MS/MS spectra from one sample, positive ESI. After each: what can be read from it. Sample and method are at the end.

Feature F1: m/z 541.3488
strong (>30%): 84.0810 [C5H10N+] 119.0857 [C9H11+] 133.1013 [C10H13+] 175.1484 [C13H19+] 541.3482 [C28H49N2O8+ (precursor)]
medium (5-30%): 95.0857 [C7H11+] 105.0700 [C8H9+] 109.1013 [C8H13+] 127.1231 [C7H15N2+] 135.1169 [C10H15+] 147.1170 [C11H15+] 170.1178 [C9H16NO2+] 187.1443 [C9H19N2O2+] 349.1974 [C15H29N2O7+]
Annotation: Likely formula C28H48N2O8 ([M+H]+, ion C28H49N2O8+). Confidence 0.87. Retention 7.8 min.

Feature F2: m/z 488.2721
strong (>30%): 72.0812 [C4H10N+] 84.0446 [C4H6NO+] 86.0966 [C5H12N+] 212.1033 [C9H14N3O3+] 240.0982 [C10H14N3O4+] 470.2610 [C21H36N5O7+ (loss of H2O)]
medium (5-30%): 83.0606 [C4H7N2+] 129.0661 [C5H9N2O2+] 167.0820 [C8H11N2O2+] 195.0768 [C9H11N2O3+] 230.1140 [C9H16N3O4+] 231.1708 [C11H23N2O3+] 258.1086 [C10H16N3O5+] 357.1776 [C15H25N4O6+]
Annotation: Likely formula C21H37N5O8 ([M+H]+, ion C21H38N5O8+). Confidence 0.98. Retention 7.8 min.

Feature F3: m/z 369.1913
strong (>30%): 151.0756 [C9H11O2+] 189.1276 [C13H17O+] 207.1383 [C13H19O2+]
medium (5-30%): 85.0286 [C4H5O2+] 97.0650 [C6H9O+] 119.0857 [C9H11+] 137.0600 [C8H9O2+] 147.1170 [C11H15+] 161.1328 [C12H17+] 165.0913 [C10H13O2+] 175.0392 [C10H7O3+] 207.0655 [C11H11O4+] 313.1278 [C15H21O7+ (loss of C4H8)] 369.1922 [C19H29O7+ (precursor)]
Annotation: Ion formula C19H29O7+; adduct and structure open. Confidence 0.99. Retention 7.8 min.

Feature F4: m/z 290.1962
strong (>30%): 86.0602 [C4H8NO+] 104.0708 [C4H10NO2+]
medium (5-30%): 290.1963 [C14H28NO5+ (precursor)]
weak (<5%): 81.0702 123.1172 202.1074
Annotation: Likely formula C14H27NO5 ([M+H]+, ion C14H28NO5+). Confidence 0.71. Retention 7.8 min.

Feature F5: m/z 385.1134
strong (>30%): 105.0700 [C8H9+] 133.0650 [C9H9O+] 161.0600 [C10H9O2+] 193.0862 [C11H13O3+]
medium (5-30%): 115.0544 [C9H7+] 167.0706 [C9H11O3+] 201.0549 [C12H9O3+] 205.0862 [C12H13O3+] 207.0653 [C11H11O4+] 231.0657 [C13H11O4+] 233.0448 [C12H9O5+] 251.0917 [C13H15O5+] 261.0758 [C14H13O5+] 275.0917 [C15H15O5+]
Annotation: Ion formula C17H21O10+; adduct and structure open. Confidence 0.99. Retention 7.8 min.

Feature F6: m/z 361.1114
strong (>30%): 317.1209 [C12H22NaO8+ (loss of CO2)] 361.1110 [C13H22NaO10+ (precursor)]
medium (5-30%): 275.1101 [C10H20NaO7+ (loss of C3H2O3)]
weak (<5%): 113.0574 146.1177 185.0428 227.0532 [C8H12NaO6+] 299.1108
Annotation: Likely formula C13H22O10 ([M+Na]+, ion C13H22NaO10+). Confidence 0.96. Retention 7.9 min.

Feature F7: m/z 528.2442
strong (>30%): 123.0442 [C7H7O2+] 155.0705 [C8H11O3+] 183.0655 [C9H11O4+]
medium (5-30%): 86.0966 95.0493 [C6H7O+] 140.0470 [C7H8O3+•] 192.0783 209.0812 [C11H13O4+]
weak (<5%): 167.0706 178.0625 179.0705 181.0861 195.0653 243.0869 [C11H15O6+]
Annotation: Likely formula C25H34O11 ([M+NH4]+, ion C25H38NO11+). Confidence 1.00. Retention 7.9 min.

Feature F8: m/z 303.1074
strong (>30%): 73.0652 [C4H9O+] 101.0599 [C5H9O2+]
medium (5-30%): 81.0338 [C5H5O+] 85.0287 [C4H5O2+] 97.0285 [C5H5O2+] 99.0442 [C5H7O2+] 109.0286 [C6H5O2+] 127.0391 [C6H7O3+] 143.0341 [C6H7O4+] 144.1386 213.0396 [C9H9O6+ (loss of C4H10O2)] 231.0503 [C9H11O7+ (loss of C4H8O)] 285.0973 [C13H17O7+ (loss of H2O)] 303.1072 [C13H19O8+ (precursor)]
Annotation: Ion formula C13H19O8+; adduct and structure open. Confidence 0.95. Retention 7.9 min.

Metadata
Organism listed for the study: Solanum lycopersicum
Instrument: Q Exactive
Sample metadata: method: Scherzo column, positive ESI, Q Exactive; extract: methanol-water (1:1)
Data set: Tomato Endophyte Positive Mode
